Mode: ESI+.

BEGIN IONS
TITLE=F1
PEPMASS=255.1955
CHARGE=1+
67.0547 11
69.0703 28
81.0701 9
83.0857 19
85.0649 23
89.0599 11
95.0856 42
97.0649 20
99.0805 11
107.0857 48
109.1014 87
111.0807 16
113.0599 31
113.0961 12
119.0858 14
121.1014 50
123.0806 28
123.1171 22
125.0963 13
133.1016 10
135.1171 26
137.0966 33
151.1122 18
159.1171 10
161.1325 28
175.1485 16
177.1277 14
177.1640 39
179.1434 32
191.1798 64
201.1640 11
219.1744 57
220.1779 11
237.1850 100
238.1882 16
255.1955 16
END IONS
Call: Ion formula C15H27O3+; adduct and structure open. Observed at 4.5 min.
Peaks: 255.1955: C15H27O3+ (precursor); 237.1850: C15H25O2+ (H2O lost); 219.1744: C15H23O+ (2 H2O lost); 201.1640: C15H21+ (3 H2O lost); 191.1798: C14H23+ (CH2O2 + H2O lost); 179.1434: C12H19O+ (C3H8O2 lost); 177.1640: C13H21+ (C2H6O3 lost); 177.1277: C12H17O+ (C3H10O2 lost); 175.1485: C13H19+ (C2H8O3 lost); 161.1325: C12H17+ (C3H10O3 lost); 159.1171: C12H15+ (C3H12O3 lost); 151.1122: C10H15O+; 137.0966: C9H13O+; 135.1171: C10H15+; 133.1016: C10H13+; 125.0963: C8H13O+; 123.1171: C9H15+; 119.0858: C9H11+; 113.0961: C7H13O+; 113.0599: C6H9O2+; 111.0807: C7H11O+; 109.1014: C8H13+; 107.0857: C8H11+; 99.0805: C6H11O+; 97.0649: C6H9O+; 95.0856: C7H11+; 85.0649: C5H9O+; 83.0857: C6H11+; 81.0701: C6H9+; 69.0703: C5H9+; 67.0547: C5H7+

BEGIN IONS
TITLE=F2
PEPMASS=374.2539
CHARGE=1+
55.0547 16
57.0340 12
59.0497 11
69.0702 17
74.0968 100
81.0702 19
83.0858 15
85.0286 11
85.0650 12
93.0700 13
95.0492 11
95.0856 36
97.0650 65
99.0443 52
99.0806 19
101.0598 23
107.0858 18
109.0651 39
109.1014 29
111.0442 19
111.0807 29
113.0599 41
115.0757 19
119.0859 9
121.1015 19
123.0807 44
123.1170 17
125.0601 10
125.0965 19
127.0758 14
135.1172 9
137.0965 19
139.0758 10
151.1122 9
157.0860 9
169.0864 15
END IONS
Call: Ion formula C19H36NO6+; adduct and structure open. Observed at 4.3 min.
Peaks: 169.0864: C9H13O3+; 157.0860: C8H13O3+; 151.1122: C10H15O+; 139.0758: C8H11O2+; 137.0965: C9H13O+; 135.1172: C10H15+; 127.0758: C7H11O2+; 125.0965: C8H13O+; 125.0601: C7H9O2+; 123.1170: C9H15+; 119.0859: C9H11+; 115.0757: C6H11O2+; 113.0599: C6H9O2+; 111.0807: C7H11O+; 111.0442: C6H7O2+; 109.1014: C8H13+; 109.0651: C7H9O+; 107.0858: C8H11+; 101.0598: C5H9O2+; 99.0806: C6H11O+; 99.0443: C5H7O2+; 97.0650: C6H9O+; 95.0856: C7H11+; 95.0492: C6H7O+; 93.0700: C7H9+; 85.0650: C5H9O+; 85.0286: C4H5O2+; 83.0858: C6H11+; 81.0702: C6H9+; 69.0702: C5H9+; 59.0497: C3H7O+; 57.0340: C3H5O+; 55.0547: C4H7+

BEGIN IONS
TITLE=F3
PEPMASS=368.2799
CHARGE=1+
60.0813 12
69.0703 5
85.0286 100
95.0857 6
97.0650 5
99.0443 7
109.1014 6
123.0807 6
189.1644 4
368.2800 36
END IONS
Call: acylcarnitine; CAR 14:2; C21H37NO4; [M+H]+. Observed at 4.4 min.
Peaks: 368.2800: C21H38NO4+ (precursor); 189.1644: C14H21+; 109.1014: C8H13+; 99.0443: C5H7O2+; 97.0650: C6H9O+; 95.0857: C7H11+; 85.0286: C4H5O2+; 69.0703: C5H9+; 60.0813: C3H10N+

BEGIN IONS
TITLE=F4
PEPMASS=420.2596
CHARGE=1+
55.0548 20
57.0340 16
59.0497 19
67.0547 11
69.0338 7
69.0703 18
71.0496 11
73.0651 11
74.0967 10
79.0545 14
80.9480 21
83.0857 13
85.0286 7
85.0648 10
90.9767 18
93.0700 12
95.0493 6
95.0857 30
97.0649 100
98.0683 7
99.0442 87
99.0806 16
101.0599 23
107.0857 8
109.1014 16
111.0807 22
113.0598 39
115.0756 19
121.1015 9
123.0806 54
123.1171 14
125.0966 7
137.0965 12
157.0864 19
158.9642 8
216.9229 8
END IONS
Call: C20H38NO8+; most likely C20H34O8 as [M+NH4]+. No structure assigned. Observed at 4.5 min.
Peaks: 157.0864: C8H13O3+; 137.0965: C9H13O+; 125.0966: C8H13O+; 123.1171: C9H15+; 115.0756: C6H11O2+; 113.0598: C6H9O2+; 111.0807: C7H11O+; 109.1014: C8H13+; 107.0857: C8H11+; 101.0599: C5H9O2+; 99.0806: C6H11O+; 99.0442: C5H7O2+; 97.0649: C6H9O+; 95.0857: C7H11+; 95.0493: C6H7O+; 93.0700: C7H9+; 85.0648: C5H9O+; 85.0286: C4H5O2+; 83.0857: C6H11+; 79.0545: C6H7+; 73.0651: C4H9O+; 71.0496: C4H7O+; 69.0703: C5H9+; 69.0338: C4H5O+; 67.0547: C5H7+; 59.0497: C3H7O+; 57.0340: C3H5O+; 55.0548: C4H7+

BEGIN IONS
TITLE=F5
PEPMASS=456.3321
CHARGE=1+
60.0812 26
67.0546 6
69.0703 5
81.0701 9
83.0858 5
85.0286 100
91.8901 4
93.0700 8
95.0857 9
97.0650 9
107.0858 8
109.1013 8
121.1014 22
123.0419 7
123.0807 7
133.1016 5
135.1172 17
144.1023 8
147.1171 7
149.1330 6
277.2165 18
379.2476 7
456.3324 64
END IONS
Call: acylcarnitine; CAR 18:2;O2; C25H45NO6; [M+H]+. Observed at 4.3 min.
Peaks: 456.3324: C25H46NO6+ (precursor); 379.2476: C22H35O5+ (C3H11NO lost); 277.2165: C18H29O2+; 149.1330: C11H17+; 147.1171: C11H15+; 144.1023: C7H14NO2+; 135.1172: C10H15+; 133.1016: C10H13+; 109.1013: C8H13+; 107.0858: C8H11+; 97.0650: C6H9O+; 95.0857: C7H11+; 93.0700: C7H9+; 85.0286: C4H5O2+; 83.0858: C6H11+; 81.0701: C6H9+; 69.0703: C5H9+; 67.0546: C5H7+; 60.0812: C3H10N+

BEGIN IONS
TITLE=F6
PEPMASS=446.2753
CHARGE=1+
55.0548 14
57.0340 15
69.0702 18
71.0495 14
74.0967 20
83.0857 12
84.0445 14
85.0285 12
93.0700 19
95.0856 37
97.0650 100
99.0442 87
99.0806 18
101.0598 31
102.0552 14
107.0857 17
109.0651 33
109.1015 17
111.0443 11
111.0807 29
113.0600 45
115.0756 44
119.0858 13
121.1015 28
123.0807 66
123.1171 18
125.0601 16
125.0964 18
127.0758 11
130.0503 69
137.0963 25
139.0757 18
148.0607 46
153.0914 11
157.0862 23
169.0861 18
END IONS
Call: Ion formula C22H40NO8+; adduct and structure open. Observed at 4.2 min.
Peaks: 169.0861: C9H13O3+; 157.0862: C8H13O3+; 153.0914: C9H13O2+; 139.0757: C8H11O2+; 137.0963: C9H13O+; 127.0758: C7H11O2+; 125.0964: C8H13O+; 125.0601: C7H9O2+; 123.1171: C9H15+; 119.0858: C9H11+; 115.0756: C6H11O2+; 113.0600: C6H9O2+; 111.0807: C7H11O+; 111.0443: C6H7O2+; 109.1015: C8H13+; 109.0651: C7H9O+; 107.0857: C8H11+; 101.0598: C5H9O2+; 99.0806: C6H11O+; 99.0442: C5H7O2+; 97.0650: C6H9O+; 95.0856: C7H11+; 93.0700: C7H9+; 85.0285: C4H5O2+; 83.0857: C6H11+; 71.0495: C4H7O+; 69.0702: C5H9+; 57.0340: C3H5O+; 55.0548: C4H7+

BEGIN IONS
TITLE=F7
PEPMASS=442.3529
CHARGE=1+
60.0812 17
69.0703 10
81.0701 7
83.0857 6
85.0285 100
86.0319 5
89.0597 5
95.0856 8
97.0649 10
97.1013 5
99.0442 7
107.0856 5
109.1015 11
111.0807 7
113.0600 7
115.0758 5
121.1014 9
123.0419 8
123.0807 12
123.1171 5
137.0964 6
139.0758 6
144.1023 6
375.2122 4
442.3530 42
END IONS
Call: Lipid: CAR 18:1;O (C25H47NO5, [M+H]+). Observed at 4.4 min.
Peaks: 442.3530: C25H48NO5+ (precursor); 144.1023: C7H14NO2+; 139.0758: C8H11O2+; 137.0964: C9H13O+; 123.1171: C9H15+; 115.0758: C6H11O2+; 113.0600: C6H9O2+; 111.0807: C7H11O+; 109.1015: C8H13+; 107.0856: C8H11+; 99.0442: C5H7O2+; 97.1013: C7H13+; 97.0649: C6H9O+; 95.0856: C7H11+; 85.0285: C4H5O2+; 83.0857: C6H11+; 81.0701: C6H9+; 69.0703: C5H9+; 60.0812: C3H10N+

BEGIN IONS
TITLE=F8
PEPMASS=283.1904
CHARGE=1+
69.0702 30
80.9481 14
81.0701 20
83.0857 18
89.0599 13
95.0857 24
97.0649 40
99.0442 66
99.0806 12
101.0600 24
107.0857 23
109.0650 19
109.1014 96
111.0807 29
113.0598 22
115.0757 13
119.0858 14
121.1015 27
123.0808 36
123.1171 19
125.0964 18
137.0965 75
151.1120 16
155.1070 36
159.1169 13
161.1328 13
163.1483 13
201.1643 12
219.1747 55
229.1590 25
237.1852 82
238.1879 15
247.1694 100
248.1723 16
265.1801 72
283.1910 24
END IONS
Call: Ion formula C16H27O4+; adduct and structure open. Observed at 4.3 min.
Peaks: 283.1910: C16H27O4+ (precursor); 265.1801: C16H25O3+ (H2O lost); 247.1694: C16H23O2+ (2 H2O lost); 237.1852: C15H25O2+ (CH2O2 lost); 229.1590: C16H21O+ (3 H2O lost); 219.1747: C15H23O+ (CH2O2 + H2O lost); 201.1643: C15H21+ (CH6O4 lost); 163.1483: C12H19+; 161.1328: C12H17+; 155.1070: C9H15O2+; 151.1120: C10H15O+; 137.0965: C9H13O+; 125.0964: C8H13O+; 123.1171: C9H15+; 119.0858: C9H11+; 115.0757: C6H11O2+; 113.0598: C6H9O2+; 111.0807: C7H11O+; 109.1014: C8H13+; 109.0650: C7H9O+; 107.0857: C8H11+; 101.0600: C5H9O2+; 99.0806: C6H11O+; 99.0442: C5H7O2+; 97.0649: C6H9O+; 95.0857: C7H11+; 83.0857: C6H11+; 81.0701: C6H9+; 69.0702: C5H9+

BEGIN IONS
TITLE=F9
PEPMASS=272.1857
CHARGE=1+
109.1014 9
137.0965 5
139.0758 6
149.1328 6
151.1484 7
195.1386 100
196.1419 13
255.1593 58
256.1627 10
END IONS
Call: Ion formula C14H26NO4+; adduct and structure open. Observed at 4.2 min.
Peaks: 255.1593: C14H23O4+ (NH3 lost); 195.1386: C12H19O2+ (C2H7NO2 lost); 151.1484: C11H19+; 149.1328: C11H17+; 139.0758: C8H11O2+; 137.0965: C9H13O+; 109.1014: C8H13+

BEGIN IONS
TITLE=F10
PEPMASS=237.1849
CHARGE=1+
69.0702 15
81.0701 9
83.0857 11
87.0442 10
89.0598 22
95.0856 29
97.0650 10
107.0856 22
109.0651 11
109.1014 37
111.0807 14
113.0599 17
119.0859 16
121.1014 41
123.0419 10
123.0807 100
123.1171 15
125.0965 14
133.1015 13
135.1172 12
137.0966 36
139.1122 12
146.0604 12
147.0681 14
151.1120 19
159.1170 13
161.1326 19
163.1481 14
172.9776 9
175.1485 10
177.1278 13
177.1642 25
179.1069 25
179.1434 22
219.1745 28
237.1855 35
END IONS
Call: Ion formula C15H25O2+; adduct and structure open. Observed at 4.5 min.
Peaks: 237.1855: C15H25O2+ (precursor); 219.1745: C15H23O+ (H2O lost); 179.1434: C12H19O+ (C3H6O lost); 179.1069: C11H15O2+ (C4H10 lost); 177.1642: C13H21+ (C2H4O2 lost); 177.1278: C12H17O+ (C3H8O lost); 175.1485: C13H19+ (C2H6O2 lost); 163.1481: C12H19+ (C3H6O2 lost); 161.1326: C12H17+ (C3H8O2 lost); 159.1170: C12H15+ (C3H10O2 lost); 151.1120: C10H15O+ (C5H10O lost); 139.1122: C9H15O+ (C6H10O lost); 137.0966: C9H13O+; 135.1172: C10H15+; 133.1015: C10H13+; 125.0965: C8H13O+; 123.1171: C9H15+; 119.0859: C9H11+; 113.0599: C6H9O2+; 111.0807: C7H11O+; 109.1014: C8H13+; 109.0651: C7H9O+; 107.0856: C8H11+; 97.0650: C6H9O+; 95.0856: C7H11+; 87.0442: C4H7O2+; 83.0857: C6H11+; 81.0701: C6H9+; 69.0702: C5H9+

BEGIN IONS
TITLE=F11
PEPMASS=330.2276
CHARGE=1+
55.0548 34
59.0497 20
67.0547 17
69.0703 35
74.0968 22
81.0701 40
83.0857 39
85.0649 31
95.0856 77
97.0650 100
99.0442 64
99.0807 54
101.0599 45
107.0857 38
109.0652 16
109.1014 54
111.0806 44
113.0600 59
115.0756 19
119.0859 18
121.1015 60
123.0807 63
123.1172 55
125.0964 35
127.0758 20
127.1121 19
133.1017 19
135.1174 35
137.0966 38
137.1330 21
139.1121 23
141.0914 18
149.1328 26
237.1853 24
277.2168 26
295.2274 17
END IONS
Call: Ion formula C17H32NO5+; adduct and structure open. Observed at 4.3 min.
Peaks: 237.1853: C15H25O2+ (C2H7NO3 lost); 149.1328: C11H17+; 141.0914: C8H13O2+; 139.1121: C9H15O+; 137.1330: C10H17+; 137.0966: C9H13O+; 135.1174: C10H15+; 133.1017: C10H13+; 127.1121: C8H15O+; 127.0758: C7H11O2+; 125.0964: C8H13O+; 123.1172: C9H15+; 119.0859: C9H11+; 115.0756: C6H11O2+; 113.0600: C6H9O2+; 111.0806: C7H11O+; 109.1014: C8H13+; 109.0652: C7H9O+; 107.0857: C8H11+; 101.0599: C5H9O2+; 99.0807: C6H11O+; 99.0442: C5H7O2+; 97.0650: C6H9O+; 95.0856: C7H11+; 85.0649: C5H9O+; 83.0857: C6H11+; 81.0701: C6H9+; 69.0703: C5H9+; 67.0547: C5H7+; 59.0497: C3H7O+; 55.0548: C4H7+

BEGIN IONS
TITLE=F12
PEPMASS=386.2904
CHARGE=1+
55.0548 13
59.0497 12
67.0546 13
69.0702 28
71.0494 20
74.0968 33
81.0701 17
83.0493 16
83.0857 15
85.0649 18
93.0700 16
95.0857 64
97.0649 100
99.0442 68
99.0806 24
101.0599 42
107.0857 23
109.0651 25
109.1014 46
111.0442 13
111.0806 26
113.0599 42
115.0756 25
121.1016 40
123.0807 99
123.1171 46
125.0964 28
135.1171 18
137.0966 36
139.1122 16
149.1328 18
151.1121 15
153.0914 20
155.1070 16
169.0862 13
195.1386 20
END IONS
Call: Ion formula C21H40NO5+; adduct and structure open. Observed at 4.5 min.
Peaks: 195.1386: C12H19O2+; 169.0862: C9H13O3+; 155.1070: C9H15O2+; 153.0914: C9H13O2+; 151.1121: C10H15O+; 149.1328: C11H17+; 139.1122: C9H15O+; 137.0966: C9H13O+; 135.1171: C10H15+; 125.0964: C8H13O+; 123.1171: C9H15+; 115.0756: C6H11O2+; 113.0599: C6H9O2+; 111.0806: C7H11O+; 111.0442: C6H7O2+; 109.1014: C8H13+; 109.0651: C7H9O+; 107.0857: C8H11+; 101.0599: C5H9O2+; 99.0806: C6H11O+; 99.0442: C5H7O2+; 97.0649: C6H9O+; 95.0857: C7H11+; 93.0700: C7H9+; 85.0649: C5H9O+; 83.0857: C6H11+; 83.0493: C5H7O+; 81.0701: C6H9+; 71.0494: C4H7O+; 69.0702: C5H9+; 67.0546: C5H7+; 59.0497: C3H7O+; 55.0548: C4H7+

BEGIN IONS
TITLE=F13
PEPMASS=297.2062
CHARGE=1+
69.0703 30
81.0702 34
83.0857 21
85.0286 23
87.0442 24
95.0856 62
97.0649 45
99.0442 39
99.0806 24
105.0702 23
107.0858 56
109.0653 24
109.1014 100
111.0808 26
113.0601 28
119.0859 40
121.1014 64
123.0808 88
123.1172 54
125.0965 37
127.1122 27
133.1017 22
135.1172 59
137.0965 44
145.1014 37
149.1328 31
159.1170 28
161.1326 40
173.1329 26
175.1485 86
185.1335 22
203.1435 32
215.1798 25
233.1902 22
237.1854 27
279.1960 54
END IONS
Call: Ion formula C17H29O4+; adduct and structure open. Observed at 4.3 min.
Peaks: 279.1960: C17H27O3+ (H2O lost); 237.1854: C15H25O2+ (C2H4O2 lost); 233.1902: C16H25O+ (CH2O2 + H2O lost); 215.1798: C16H23+ (CH6O4 lost); 203.1435: C14H19O+ (C3H10O3 lost); 185.1335: C14H17+; 175.1485: C13H19+; 161.1326: C12H17+; 159.1170: C12H15+; 149.1328: C11H17+; 145.1014: C11H13+; 137.0965: C9H13O+; 135.1172: C10H15+; 133.1017: C10H13+; 127.1122: C8H15O+; 125.0965: C8H13O+; 123.1172: C9H15+; 119.0859: C9H11+; 113.0601: C6H9O2+; 111.0808: C7H11O+; 109.1014: C8H13+; 109.0653: C7H9O+; 107.0858: C8H11+; 105.0702: C8H9+; 99.0806: C6H11O+; 99.0442: C5H7O2+; 97.0649: C6H9O+; 95.0856: C7H11+; 87.0442: C4H7O2+; 85.0286: C4H5O2+; 83.0857: C6H11+; 81.0702: C6H9+; 69.0703: C5H9+

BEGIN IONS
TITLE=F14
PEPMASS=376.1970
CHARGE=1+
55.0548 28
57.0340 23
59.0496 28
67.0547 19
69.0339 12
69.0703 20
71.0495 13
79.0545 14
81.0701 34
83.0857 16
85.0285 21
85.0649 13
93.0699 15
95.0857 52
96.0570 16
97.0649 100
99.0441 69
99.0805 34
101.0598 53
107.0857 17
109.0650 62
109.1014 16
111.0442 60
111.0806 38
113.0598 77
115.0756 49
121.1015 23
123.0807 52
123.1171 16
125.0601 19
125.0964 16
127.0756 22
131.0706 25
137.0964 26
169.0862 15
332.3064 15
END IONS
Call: Ion formula C17H30NO8+; adduct and structure open. Observed at 4.4 min.
Peaks: 169.0862: C9H13O3+; 137.0964: C9H13O+; 131.0706: C6H11O3+; 127.0756: C7H11O2+; 125.0964: C8H13O+; 125.0601: C7H9O2+; 123.1171: C9H15+; 115.0756: C6H11O2+; 113.0598: C6H9O2+; 111.0806: C7H11O+; 111.0442: C6H7O2+; 109.1014: C8H13+; 109.0650: C7H9O+; 107.0857: C8H11+; 101.0598: C5H9O2+; 99.0805: C6H11O+; 99.0441: C5H7O2+; 97.0649: C6H9O+; 95.0857: C7H11+; 93.0699: C7H9+; 85.0649: C5H9O+; 85.0285: C4H5O2+; 83.0857: C6H11+; 81.0701: C6H9+; 79.0545: C6H7+; 71.0495: C4H7O+; 69.0703: C5H9+; 69.0339: C4H5O+; 67.0547: C5H7+; 59.0496: C3H7O+; 57.0340: C3H5O+; 55.0548: C4H7+

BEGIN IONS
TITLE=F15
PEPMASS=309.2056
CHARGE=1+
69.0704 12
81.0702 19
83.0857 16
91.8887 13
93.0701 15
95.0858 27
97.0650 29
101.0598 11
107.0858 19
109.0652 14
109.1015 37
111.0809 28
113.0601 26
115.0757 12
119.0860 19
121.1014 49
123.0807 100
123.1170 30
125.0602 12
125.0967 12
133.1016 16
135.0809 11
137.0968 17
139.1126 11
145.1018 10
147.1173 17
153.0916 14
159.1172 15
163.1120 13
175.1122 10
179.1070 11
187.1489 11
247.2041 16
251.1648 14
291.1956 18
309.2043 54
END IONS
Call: Not annotated. Observed at 4.3 min.

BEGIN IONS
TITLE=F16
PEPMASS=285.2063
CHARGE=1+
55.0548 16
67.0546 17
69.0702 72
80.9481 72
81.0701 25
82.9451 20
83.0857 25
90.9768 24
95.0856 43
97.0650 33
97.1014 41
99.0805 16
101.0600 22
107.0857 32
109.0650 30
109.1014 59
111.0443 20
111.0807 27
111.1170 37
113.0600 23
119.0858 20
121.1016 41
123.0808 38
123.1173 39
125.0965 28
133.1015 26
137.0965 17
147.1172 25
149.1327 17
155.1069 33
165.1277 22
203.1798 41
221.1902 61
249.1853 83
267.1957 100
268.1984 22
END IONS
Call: Ion formula C16H29O4+; adduct and structure open. Observed at 4.5 min.
Peaks: 267.1957: C16H27O3+ (H2O lost); 249.1853: C16H25O2+ (2 H2O lost); 221.1902: C15H25O+ (CH2O2 + H2O lost); 203.1798: C15H23+ (CH6O4 lost); 165.1277: C11H17O+; 155.1069: C9H15O2+; 149.1327: C11H17+; 147.1172: C11H15+; 137.0965: C9H13O+; 133.1015: C10H13+; 125.0965: C8H13O+; 123.1173: C9H15+; 119.0858: C9H11+; 113.0600: C6H9O2+; 111.1170: C8H15+; 111.0807: C7H11O+; 111.0443: C6H7O2+; 109.1014: C8H13+; 109.0650: C7H9O+; 107.0857: C8H11+; 101.0600: C5H9O2+; 99.0805: C6H11O+; 97.1014: C7H13+; 97.0650: C6H9O+; 95.0856: C7H11+; 83.0857: C6H11+; 81.0701: C6H9+; 69.0702: C5H9+; 67.0546: C5H7+; 55.0548: C4H7+

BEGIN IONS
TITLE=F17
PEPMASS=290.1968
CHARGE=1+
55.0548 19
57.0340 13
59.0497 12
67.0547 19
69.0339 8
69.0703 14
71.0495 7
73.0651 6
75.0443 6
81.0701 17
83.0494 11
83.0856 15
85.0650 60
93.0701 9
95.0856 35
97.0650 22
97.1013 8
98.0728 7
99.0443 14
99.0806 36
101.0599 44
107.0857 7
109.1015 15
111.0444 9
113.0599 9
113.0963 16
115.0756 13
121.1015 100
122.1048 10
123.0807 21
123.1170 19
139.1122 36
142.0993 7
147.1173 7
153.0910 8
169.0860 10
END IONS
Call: Ion formula C14H28NO5+; adduct and structure open. Observed at 4.3 min.
Peaks: 153.0910: C9H13O2+; 147.1173: C11H15+; 139.1122: C9H15O+; 123.1170: C9H15+; 115.0756: C6H11O2+; 113.0963: C7H13O+; 113.0599: C6H9O2+; 111.0444: C6H7O2+; 109.1015: C8H13+; 107.0857: C8H11+; 101.0599: C5H9O2+; 99.0806: C6H11O+; 99.0443: C5H7O2+; 97.1013: C7H13+; 97.0650: C6H9O+; 95.0856: C7H11+; 93.0701: C7H9+; 85.0650: C5H9O+; 83.0856: C6H11+; 83.0494: C5H7O+; 81.0701: C6H9+; 75.0443: C3H7O2+; 73.0651: C4H9O+; 71.0495: C4H7O+; 69.0703: C5H9+; 69.0339: C4H5O+; 67.0547: C5H7+; 59.0497: C3H7O+; 57.0340: C3H5O+; 55.0548: C4H7+

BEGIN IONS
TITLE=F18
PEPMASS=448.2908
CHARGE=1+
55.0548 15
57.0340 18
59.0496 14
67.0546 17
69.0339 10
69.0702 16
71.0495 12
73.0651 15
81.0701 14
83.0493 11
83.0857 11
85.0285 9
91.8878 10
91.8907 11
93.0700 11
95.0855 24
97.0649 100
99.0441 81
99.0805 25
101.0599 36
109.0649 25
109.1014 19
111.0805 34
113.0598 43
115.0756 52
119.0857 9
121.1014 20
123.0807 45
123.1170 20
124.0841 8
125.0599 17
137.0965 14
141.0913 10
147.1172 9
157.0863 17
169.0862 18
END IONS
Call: C22H42NO8+; most likely C22H38O8 as [M+NH4]+. No structure assigned. Observed at 4.4 min.
Peaks: 169.0862: C9H13O3+; 157.0863: C8H13O3+; 147.1172: C11H15+; 141.0913: C8H13O2+; 137.0965: C9H13O+; 125.0599: C7H9O2+; 123.1170: C9H15+; 119.0857: C9H11+; 115.0756: C6H11O2+; 113.0598: C6H9O2+; 111.0805: C7H11O+; 109.1014: C8H13+; 109.0649: C7H9O+; 101.0599: C5H9O2+; 99.0805: C6H11O+; 99.0441: C5H7O2+; 97.0649: C6H9O+; 95.0855: C7H11+; 93.0700: C7H9+; 85.0285: C4H5O2+; 83.0857: C6H11+; 83.0493: C5H7O+; 81.0701: C6H9+; 73.0651: C4H9O+; 71.0495: C4H7O+; 69.0702: C5H9+; 69.0339: C4H5O+; 67.0546: C5H7+; 59.0496: C3H7O+; 57.0340: C3H5O+; 55.0548: C4H7+

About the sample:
Sample origin: Mus musculus
Mass spectrometer: Q Exactive
Material: feces
Treatment: mono-colonized with Prevotella buccae
Study: Mono-Colonized GF Reporter Mice
